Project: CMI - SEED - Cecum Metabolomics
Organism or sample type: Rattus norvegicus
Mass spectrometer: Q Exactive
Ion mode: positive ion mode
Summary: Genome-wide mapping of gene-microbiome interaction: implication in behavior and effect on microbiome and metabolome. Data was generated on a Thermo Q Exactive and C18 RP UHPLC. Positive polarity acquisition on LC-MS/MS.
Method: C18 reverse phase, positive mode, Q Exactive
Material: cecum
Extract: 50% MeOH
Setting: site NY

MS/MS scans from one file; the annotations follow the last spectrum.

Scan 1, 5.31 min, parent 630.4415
strong (>30%): 131.0702 [C6H11O3+] 59.0495 [C3H7O+]
medium (5-30%): 103.0753 [C5H11O2+] 403.0047 548.2774 397.0646 511.1657 276.0443 113.8760
weak (<5%): 54.0039
Scan 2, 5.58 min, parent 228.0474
strong (>30%): 228.0477 [C13H10NOS+ precursor]
medium (5-30%): 159.0265 [C10H7S+ loss of C3H3NO] 195.0678 [C13H9NO+•] 194.0589 [C13H8NO+ loss of H2S] 183.0667
Scan 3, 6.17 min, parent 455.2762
strong (>30%): 155.0101 [C3H8O5P+] 98.9842 [H4O4P+]
medium (5-30%): 229.0477 [C6H14O7P+] 173.0209 [C3H10O6P+] 83.0856 [C6H11+]
weak (<5%): 97.1011 [C7H13+] 57.0340 [C3H5O+]
Scan 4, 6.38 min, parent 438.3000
strong (>30%): 266.2838 284.2950
medium (5-30%): 438.2973 [C28H40NO3+ precursor] 420.2881 [C28H38NO2+ loss of H2O] 84.0809 [C5H10N+] 267.2873 121.1013 [C9H13+] 244.0596 331.3475
weak (<5%): 69.0700 [C5H9+]
Scan 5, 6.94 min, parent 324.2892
strong (>30%): 62.0604 [C2H8NO+]
medium (5-30%): 324.2896 [C20H38NO2+ precursor] 95.0855 [C7H11+] 81.0699 [C6H9+] 67.0546 [C5H7+]

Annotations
1 (630.4415): Likely formula C30H60O12 ([M+NH4]+, ion C30H64NO12+). Confidence 0.93.
Structure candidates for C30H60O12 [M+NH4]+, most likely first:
  CC(O)COC(C)COC(C)COC(C)COC(C)COC(C)COC(C)COC(C)COC(C)COC(C)C(=O)O (in silico), p=0.11
  CC(O)COC(C)COC(C)COC(C)COC(C)COC(C)COC(C)COC(C)COC(C)COCCC(=O)O, p=0.04
  other, p=0.85
2 (228.0474): Likely formula C13H9NOS ([M+H]+, ion C13H10NOS+).
Structure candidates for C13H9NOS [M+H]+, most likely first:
  3-(thiophen-2-ylmethylidene)-1H-indol-2-one, O=C1Nc2ccccc2C1=Cc1cccs1, p=0.15
  Nc1ccc2c(c1)C(=O)c1cccc(S)c1-2 (in silico), p=0.09
  O=C1C=CSc2cccc3cccc(c23)N1 (in silico), p=0.03
  other, p=0.73
3 (455.2762): Likely formula C21H43O8P ([M+H]+, ion C21H44O8P+). Class: Glycerophospholipids. Confidence 0.96.
4 (438.3000): Formula only (level 4): C28H39NO3, [M+H]+.
5 (324.2892): [M+H]+ of NAE 18:2, C20H37NO2. Confidence 0.98.
